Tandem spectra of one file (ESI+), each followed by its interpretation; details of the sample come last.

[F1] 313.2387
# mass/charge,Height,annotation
89.8620,5.7,
109.1014,3.2,
143.8708,4.9,
145.1424,3.5,
199.1891,3.6,
199.2532,3.1,
202.1892,7.8,
207.1726,3.0,
220.1098,3.2,
232.2482,3.1,
241.1956,6.6,C18H25+
252.1017,5.3,
256.9783,3.5,
257.0035,4.3,
257.0258,3.8,
259.2069,11.1,C18H27O+
267.1332,7.1,
277.2171,100.0,C18H29O2+
278.2206,25.2,
284.0660,12.8,
303.2114,3.7,
Result: C18H33O4+; most likely C18H32O4 as [M+H]+. No structure assigned. RT = 1074 s

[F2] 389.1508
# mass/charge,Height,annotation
232.1132,3.6,
260.1078,5.7,C18H14NO+
273.1397,7.7,C19H17N2+
284.0665,3.5,
301.1344,3.0,
302.1426,11.0,C20H18N2O+•
343.1452,6.7,C22H19N2O2+
345.1607,16.7,C22H21N2O2+
361.1555,100.0,C22H21N2O3+
362.1589,19.5,
Result: Best ion formula, uncertain: C23H21N2O4+. RT = 1107 s

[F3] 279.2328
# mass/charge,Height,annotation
91.0546,6.8,C7H7+
95.0860,16.0,C7H11+
105.0704,7.7,C8H9+
107.0862,6.6,C8H11+
109.1017,11.5,C8H13+
121.1017,10.9,C9H13+
123.1175,6.6,C9H15+
131.0862,7.1,C10H11+
133.1016,17.1,C10H13+
135.1171,11.7,C10H15+
145.1018,13.6,C11H13+
147.1175,33.2,C11H15+
149.0240,47.7,
149.0970,5.7,C10H13O+
149.1332,26.6,C11H17+
159.1177,9.6,
161.1334,14.4,C12H17+
163.1125,7.6,C11H15O+
163.1488,25.2,C12H19+
165.1281,40.5,C11H17O+
167.1438,11.7,C11H19O+
173.1331,30.0,
177.1277,11.7,C12H17O+
177.1640,5.7,C13H21+
179.1434,8.2,C12H19O+
181.1592,21.6,C12H21O+
187.1490,11.1,
191.1436,8.6,C13H19O+
195.1376,8.4,C12H19O2+
202.1885,8.9,
209.1545,12.2,C13H21O2+
223.1690,8.8,C14H23O2+
233.2273,29.1,C17H29+
243.2116,100.0,C18H27+
250.0271,7.4,
257.1542,6.3,
Result: Ion formula C18H31O2+; adduct and structure open. RT = 1146 s

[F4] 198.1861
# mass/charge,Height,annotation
55.0485,7.1,
55.0546,18.2,C4H7+
56.0579,7.2,
61.0431,6.4,
69.0703,40.2,C5H9+
81.0701,6.8,C6H9+
86.0606,57.7,C4H8NO+
88.9508,6.5,
89.8618,9.0,
93.0704,10.6,C7H9+
95.0861,20.0,C7H11+
97.0651,8.1,C6H9O+
97.1018,23.0,C7H13+
107.0861,39.0,C8H11+
109.1020,18.0,C8H13+
110.0971,47.9,C7H12N+
111.0811,39.2,C7H11O+
112.0335,6.5,
114.0920,34.1,C6H12NO+
121.1018,52.1,C9H13+
123.0807,7.0,
123.1177,21.9,C9H15+
125.0969,19.4,C8H13O+
128.1076,28.9,C7H14NO+
128.1436,11.3,C8H18N+
135.1173,9.0,C10H15+
137.1334,8.2,C10H17+
138.8551,6.6,
163.1489,53.4,C12H19+
175.0687,6.4,
186.1097,8.5,
195.1153,8.6,
198.1861,100.0,C12H24NO+ (precursor)
Result: Ion formula C12H24NO+; adduct and structure open. RT = 1154 s

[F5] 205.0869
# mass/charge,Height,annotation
55.0821,3.1,
112.0486,3.2,
115.9076,3.6,
149.0240,100.0,C8H5O3+
173.2222,5.0,
178.0395,10.9,
178.8510,3.0,
196.0497,7.8,
199.1985,3.8,
202.0789,3.3,
202.1825,5.4,
Result: Ion formula C12H13O3+; adduct and structure open. RT = 1466 s

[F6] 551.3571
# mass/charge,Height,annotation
165.9902,4.8,
199.0945,11.8,C8H16NaO4+
202.1823,12.2,
240.7695,4.2,
243.1203,5.3,C10H20NaO5+
257.0219,4.7,
257.0838,7.5,
257.1080,5.5,
257.1692,7.9,
257.2275,4.4,C19H29+
265.0347,3.8,
265.0422,3.7,
271.1529,7.6,C12H24NaO5+
284.0670,19.8,
287.1469,22.2,C12H24NaO6+
301.0018,5.5,
314.3527,4.6,
329.2654,4.4,
331.1758,5.0,C16H27O7+
336.2883,4.0,
348.7248,4.5,
389.8399,9.7,
392.6678,4.3,
398.7803,5.1,
410.8032,5.3,
418.7109,8.4,
425.2152,45.0,C20H34NaO8+
426.2194,7.6,
448.1709,7.0,
454.7161,5.2,
465.2473,100.0,C23H38NaO8+
466.2509,24.1,
472.6860,6.2,
479.2628,8.7,C24H40NaO8+
509.2331,4.7,
521.4721,5.0,
Result: C29H52NaO8+; most likely C29H52O8 as [M+Na]+. No structure assigned. RT = 1527 s.
Ranked candidates for C29H52O8 [M+Na]+: CCCCCCC(C)(C)c1ccc(OCCOCCOCCOCCOCCOCCOCCO)cc1, p=30%; CCC(C)(C)CC(C)(C)c1ccc(OCCOCCOCCOCCOCCOCCOCCO)cc1 (in silico), p=6%; other, p=64%

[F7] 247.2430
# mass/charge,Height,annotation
56.9935,5.4,
64.9738,4.7,
81.0704,18.2,C6H9+
84.0346,6.4,
93.0704,8.9,C7H9+
95.0023,4.8,
95.0861,14.3,C7H11+
107.0859,16.8,C8H11+
109.1016,15.7,C8H13+
121.1018,36.9,C9H13+
123.1172,8.0,C9H15+
125.9180,6.8,
135.1174,79.1,C10H15+
135.9609,5.6,
137.1332,10.0,C10H17+
145.1105,5.3,
149.1331,100.0,C11H17+
151.1490,11.8,C11H19+
163.1488,79.5,C12H19+
165.1644,14.8,C12H21+
165.8773,6.3,
177.1645,76.7,C13H21+
191.1801,49.9,C14H23+
199.1708,7.0,
202.1778,12.0,
205.1955,19.0,C15H25+
206.9390,5.0,
Result: Ion formula C18H31+; adduct and structure open. Possibly formed in the source. RT = 1804 s

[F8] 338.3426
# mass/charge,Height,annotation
109.1017,3.7,
121.1017,4.5,C9H13+
135.1176,7.4,C10H15+
149.1331,10.1,C11H17+
163.1488,7.6,C12H19+
177.1644,7.0,C13H21+
191.1800,4.8,
198.1863,4.4,C12H24NO+
205.1957,5.2,
212.2018,5.0,C13H26NO+
219.2115,4.7,
226.2175,4.2,C14H28NO+
233.2274,5.3,
240.2330,6.0,C15H30NO+
247.2427,3.8,
254.2485,5.5,C16H32NO+
268.2644,5.7,C17H34NO+
282.2799,5.0,C18H36NO+
303.3055,100.0,C22H39+
304.3090,21.0,
Result: Ion formula C22H44NO+; adduct and structure open. RT = 2213 s

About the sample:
Organism listed for the study: Actinobacteria
Title: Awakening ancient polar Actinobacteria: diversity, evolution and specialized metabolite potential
